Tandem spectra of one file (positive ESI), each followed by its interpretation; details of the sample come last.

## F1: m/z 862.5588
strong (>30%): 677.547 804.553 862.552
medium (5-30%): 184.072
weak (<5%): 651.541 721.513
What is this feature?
Fragments are those of a phosphatidylserine. Mass fits PS 42:7, C48H80NO10P, as [M+H]+. It comes off at 335 s.
Peak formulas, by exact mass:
m/z 804.553 C46H79NO8P+ (loss of C2H2O2)
m/z 862.552 C48H81NO10P+ (precursor)

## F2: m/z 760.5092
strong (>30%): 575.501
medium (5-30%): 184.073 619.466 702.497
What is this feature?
PS 34:2, C40H74NO10P, [M+H]+; phosphatidylserine by its class-specific fragments. It comes off at 313 s.
Peak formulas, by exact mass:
m/z 575.501 C37H67O4+

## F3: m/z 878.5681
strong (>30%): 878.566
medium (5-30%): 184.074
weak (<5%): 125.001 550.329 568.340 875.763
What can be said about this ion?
Fragments are those of a phosphatidylcholine. Mass fits PC 44:12, C52H80NO8P, as [M+H]+. It comes off at 332 s.
Peak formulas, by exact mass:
m/z 125.001 C2H6O4P+
m/z 184.074 C5H15NO4P+
m/z 550.329 C30H49NO6P+
m/z 878.566 C52H81NO8P+ (precursor)

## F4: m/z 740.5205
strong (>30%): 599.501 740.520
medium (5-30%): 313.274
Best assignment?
Ion formula C41H75NO8P+; adduct and structure open. Class: Glycerophospholipids. (p = 1.00). It comes off at 385 s.
Peak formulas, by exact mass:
m/z 313.274 C19H37O3+
m/z 599.501 C39H67O4+
m/z 740.520 C41H75NO8P+ (precursor)

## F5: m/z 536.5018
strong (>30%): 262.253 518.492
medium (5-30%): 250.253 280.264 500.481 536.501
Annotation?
Ion C34H66NO3+, likely [M+H]+ of C34H65NO3; structure open. Class: Sphingolipids. (p = 1.00). It comes off at 379 s.
Peak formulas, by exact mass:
m/z 250.253 C17H32N+
m/z 262.253 C18H32N+
m/z 280.264 C18H34NO+
m/z 500.481 C34H62NO+ (loss of 2 H2O)
m/z 518.492 C34H64NO2+ (loss of H2O)
m/z 536.501 C34H66NO3+ (precursor)

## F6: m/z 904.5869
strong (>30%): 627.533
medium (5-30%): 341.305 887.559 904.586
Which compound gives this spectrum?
Ion C47H87NO13P+, likely [M+NH4]+ of C47H83O13P; structure open. Class: Glycerophospholipids. (p = 0.99). It comes off at 337 s.
Peak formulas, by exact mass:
m/z 341.305 C21H41O3+
m/z 627.533 C41H71O4+
m/z 887.559 C47H84O13P+ (loss of NH3)
m/z 904.586 C47H87NO13P+ (precursor)

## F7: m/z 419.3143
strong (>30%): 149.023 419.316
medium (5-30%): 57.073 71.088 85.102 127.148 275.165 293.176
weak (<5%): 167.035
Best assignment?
Ion formula C26H43O4+; adduct and structure open. (p = 0.99). It comes off at 285 s.
Peak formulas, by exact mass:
m/z 127.148 C9H19+
m/z 149.023 C8H5O3+
m/z 167.035 C8H7O4+
m/z 275.165 C17H23O3+
m/z 293.176 C17H25O4+
m/z 419.316 C26H43O4+ (precursor)

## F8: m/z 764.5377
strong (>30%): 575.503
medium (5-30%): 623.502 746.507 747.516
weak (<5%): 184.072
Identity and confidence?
Level 3: PG 34:2 | C40H75O10P | [M+NH4]+. It comes off at 318 s.
Peak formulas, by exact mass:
m/z 575.503 C37H67O4+
m/z 623.502 C34H72O7P+
m/z 746.507 C40H75O10P+•
m/z 747.516 C40H76O10P+ (loss of NH3)

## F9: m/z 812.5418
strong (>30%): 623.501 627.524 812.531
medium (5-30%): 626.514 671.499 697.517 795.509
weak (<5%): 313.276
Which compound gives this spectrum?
Level 3: PG 38:6 | C44H75O10P | [M+NH4]+. Sum composition; the individual chains are not resolved. It comes off at 314 s.
Peak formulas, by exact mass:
m/z 671.499 C38H72O7P+
m/z 697.517 C40H74O7P+

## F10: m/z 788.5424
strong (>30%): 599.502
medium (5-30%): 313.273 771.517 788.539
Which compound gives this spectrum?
Fragments are those of a phosphatidylglycerol (or its isomer BMP). Mass fits PG 36:4, C42H75O10P, as [M+NH4]+. It comes off at 318 s.
Peak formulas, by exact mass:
m/z 313.273 C19H37O3+
m/z 599.502 C39H67O4+
m/z 771.517 C42H76O10P+ (loss of NH3)
m/z 788.539 C42H79NO10P+ (precursor)

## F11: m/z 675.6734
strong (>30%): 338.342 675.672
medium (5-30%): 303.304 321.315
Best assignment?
Ion formula C44H87N2O2+; adduct and structure open. Class: Fatty Acyls. (p = 0.98). It comes off at 270 s.
Peak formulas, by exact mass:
m/z 303.304 C22H39+
m/z 321.315 C22H41O+
m/z 338.342 C22H44NO+
m/z 675.672 C44H87N2O2+ (precursor)

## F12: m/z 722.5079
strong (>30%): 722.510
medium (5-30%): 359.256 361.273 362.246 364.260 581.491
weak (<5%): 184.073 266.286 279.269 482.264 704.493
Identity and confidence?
Ion formula C41H73NO7P+; adduct and structure open. Class: Glycerophospholipids. (p = 1.00). It comes off at 372 s.
Peak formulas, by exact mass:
m/z 184.073 C5H15NO4P+
m/z 266.286 C18H36N+
m/z 279.269 C19H35O+
m/z 359.256 C23H35O3+
m/z 361.273 C23H37O3+
m/z 364.260 C18H39NO4P+
m/z 482.264 C25H41NO6P+
m/z 722.510 C41H73NO7P+ (precursor)

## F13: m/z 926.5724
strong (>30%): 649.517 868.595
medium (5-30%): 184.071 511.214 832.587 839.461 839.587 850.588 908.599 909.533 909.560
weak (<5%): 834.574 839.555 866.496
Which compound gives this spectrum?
PI 40:7, C49H81O13P, [M+NH4]+; phosphatidylinositol by its class-specific fragments. It comes off at 309 s.

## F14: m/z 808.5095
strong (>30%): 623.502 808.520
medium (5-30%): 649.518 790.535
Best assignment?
Fragments are those of a phosphatidylserine. Mass fits PS 38:6, C44H74NO10P, as [M+H]+. Sum composition; the individual chains are not resolved. It comes off at 307 s.
Peak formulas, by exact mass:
m/z 649.518 C43H69O4+
m/z 808.520 C44H75NO10P+ (precursor)

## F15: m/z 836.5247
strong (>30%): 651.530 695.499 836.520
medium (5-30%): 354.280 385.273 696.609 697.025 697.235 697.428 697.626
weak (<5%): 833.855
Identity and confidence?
Lipid: PE 44:12 (C49H74NO8P, [M+H]+). It comes off at 342 s.
Peak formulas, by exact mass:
m/z 354.280 C24H36NO+
m/z 697.428 C41H62O7P+
m/z 836.520 C49H75NO8P+ (precursor)

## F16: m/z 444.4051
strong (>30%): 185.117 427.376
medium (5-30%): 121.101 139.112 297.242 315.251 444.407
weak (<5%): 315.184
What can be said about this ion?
Ion C26H54NO4+, likely [M+NH4]+ of C26H50O4; structure open. (p = 1.00). It comes off at 331 s.
Peak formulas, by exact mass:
m/z 121.101 C9H13+
m/z 139.112 C9H15O+
m/z 185.117 C10H17O3+
m/z 315.251 C18H35O4+
m/z 427.376 C26H51O4+ (loss of NH3)
m/z 444.407 C26H54NO4+ (precursor)
Structure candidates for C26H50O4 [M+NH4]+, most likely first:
Dioctyl sebacate, CCCCCCCCOC(=O)CCCCCCCCC(=O)OCCCCCCCC 30%
bis (2ethylhexyl) sebacate, CCCCC(CC)COC(=O)CCCCCCCCC(=O)OCC(CC)CCCC 9%
bis(6-methylheptyl) decanedioate, CC(C)CCCCCOC(=O)CCCCCCCCC(=O)OCCCCCC(C)C 7%
something else 54%

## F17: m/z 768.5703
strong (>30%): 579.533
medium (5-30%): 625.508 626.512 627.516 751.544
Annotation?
Level 3: PG 34:0 | C40H79O10P | [M+NH4]+. Only the total of carbons and double bonds is known. It comes off at 375 s.
Peak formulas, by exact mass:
m/z 579.533 C37H71O4+
m/z 625.508 C37H69O7+
m/z 626.512 C33H73NO7P+
m/z 751.544 C40H80O10P+ (loss of NH3)

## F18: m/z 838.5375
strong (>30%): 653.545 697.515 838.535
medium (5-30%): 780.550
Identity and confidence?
Level 3: PE 44:11 | C49H76NO8P | [M+H]+. Sum composition; the individual chains are not resolved. It comes off at 357 s.

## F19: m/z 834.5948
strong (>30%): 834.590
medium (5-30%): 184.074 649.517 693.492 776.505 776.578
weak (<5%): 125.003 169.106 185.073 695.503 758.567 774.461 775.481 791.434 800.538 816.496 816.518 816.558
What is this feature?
Lipid: PC 40:6 (C48H84NO8P, [M+H]+). It comes off at 274 s.
Peak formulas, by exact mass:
m/z 184.074 C5H15NO4P+
m/z 695.503 C40H72O7P+
m/z 758.567 C42H81NO8P+ (loss of C6H4)

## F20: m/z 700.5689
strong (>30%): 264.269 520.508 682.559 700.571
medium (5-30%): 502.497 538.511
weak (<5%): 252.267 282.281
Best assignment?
Head-group and chain ions give hexosylceramide: HexCer 18:1;O2/16:0, C40H77NO8, [M+H]+. Double-bond positions are not determined. It comes off at 369 s.
Peak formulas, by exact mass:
m/z 252.267 C17H34N+
m/z 264.269 C18H34N+
m/z 282.281 C18H36NO+
m/z 502.497 C34H64NO+
m/z 520.508 C34H66NO2+
m/z 682.559 C40H76NO7+ (loss of H2O)
m/z 700.571 C40H78NO8+ (precursor)

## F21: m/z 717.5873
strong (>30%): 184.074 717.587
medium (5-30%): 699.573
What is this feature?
SM 35:1;O2, C40H81N2O6P, [M+H]+; sphingomyelin by its class-specific fragments. It comes off at 349 s.
Peak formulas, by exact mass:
m/z 184.074 C5H15NO4P+
m/z 717.587 C40H82N2O6P+ (precursor)

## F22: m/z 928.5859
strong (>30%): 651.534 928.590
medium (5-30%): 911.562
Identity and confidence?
Lipid: PI 40:6 (C49H83O13P, [M+NH4]+). It comes off at 340 s.
Peak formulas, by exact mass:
m/z 911.562 C49H84O13P+ (loss of NH3)
m/z 928.590 C49H87NO13P+ (precursor)

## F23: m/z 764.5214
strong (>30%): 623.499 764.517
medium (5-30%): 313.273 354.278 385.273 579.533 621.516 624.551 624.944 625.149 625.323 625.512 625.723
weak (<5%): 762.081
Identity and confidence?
phosphatidylethanolamine; PE 38:6; C43H74NO8P; [M+H]+. Only the total of carbons and double bonds is known. It comes off at 375 s.
Peak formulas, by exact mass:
m/z 313.273 C19H37O3+
m/z 579.533 C37H71O4+
m/z 764.517 C43H75NO8P+ (precursor)

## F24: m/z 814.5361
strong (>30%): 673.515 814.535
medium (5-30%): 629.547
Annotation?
[M+H]+ of PE 42:9, C47H76NO8P (rule-based lipid annotation). It comes off at 367 s.
Peak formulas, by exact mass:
m/z 629.547 C41H73O4+
m/z 814.535 C47H77NO8P+ (precursor)

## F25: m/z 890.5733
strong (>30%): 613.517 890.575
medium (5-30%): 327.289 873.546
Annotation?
Fragments are those of a phosphatidylinositol. Mass fits PI 37:4, C46H81O13P, as [M+NH4]+. Only the total of carbons and double bonds is known. It comes off at 327 s.
Peak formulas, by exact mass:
m/z 327.289 C20H39O3+
m/z 613.517 C40H69O4+
m/z 873.546 C46H82O13P+ (loss of NH3)
m/z 890.575 C46H85NO13P+ (precursor)

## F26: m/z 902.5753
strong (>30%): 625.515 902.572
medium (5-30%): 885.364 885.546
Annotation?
phosphatidylinositol; PI 38:5; C47H81O13P; [M+NH4]+. Sum composition; the individual chains are not resolved. It comes off at 317 s.
Peak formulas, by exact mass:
m/z 885.546 C47H82O13P+ (loss of NH3)
m/z 902.572 C47H85NO13P+ (precursor)

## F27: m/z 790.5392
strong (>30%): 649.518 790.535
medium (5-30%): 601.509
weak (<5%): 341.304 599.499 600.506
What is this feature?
PE 40:7, C45H76NO8P, [M+H]+; phosphatidylethanolamine by its class-specific fragments. Only the total of carbons and double bonds is known. It comes off at 313 s.
Peak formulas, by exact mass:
m/z 341.304 C21H41O3+
m/z 790.535 C45H77NO8P+ (precursor)

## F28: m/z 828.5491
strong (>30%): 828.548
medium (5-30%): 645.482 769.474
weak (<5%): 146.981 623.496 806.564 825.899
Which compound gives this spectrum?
Ion C46H80NNaO8P+, likely [M+Na]+ of C46H80NO8P; structure open. Class: Glycerophospholipids. (p = 0.92). It comes off at 365 s.
Peak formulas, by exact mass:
m/z 146.981 C2H5NaO4P+
m/z 769.474 C43H71NaO8P+ (loss of C3H9N)
m/z 828.548 C46H80NNaO8P+ (precursor)

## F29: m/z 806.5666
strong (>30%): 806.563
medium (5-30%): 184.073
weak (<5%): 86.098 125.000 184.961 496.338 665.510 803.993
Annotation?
[M+H]+ of PC 38:6, C46H80NO8P (rule-based lipid annotation). It comes off at 365 s.
Peak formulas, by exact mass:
m/z 125.000 C2H6O4P+
m/z 184.073 C5H15NO4P+
m/z 496.338 C24H51NO7P+
m/z 806.563 C46H81NO8P+ (precursor)

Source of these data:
Organism: Mus musculus
Study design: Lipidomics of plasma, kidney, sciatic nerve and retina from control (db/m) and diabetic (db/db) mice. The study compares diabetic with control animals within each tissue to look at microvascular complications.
Material: retina
Health: diabetic
Genotype: db/db
Enos background: +/+
Data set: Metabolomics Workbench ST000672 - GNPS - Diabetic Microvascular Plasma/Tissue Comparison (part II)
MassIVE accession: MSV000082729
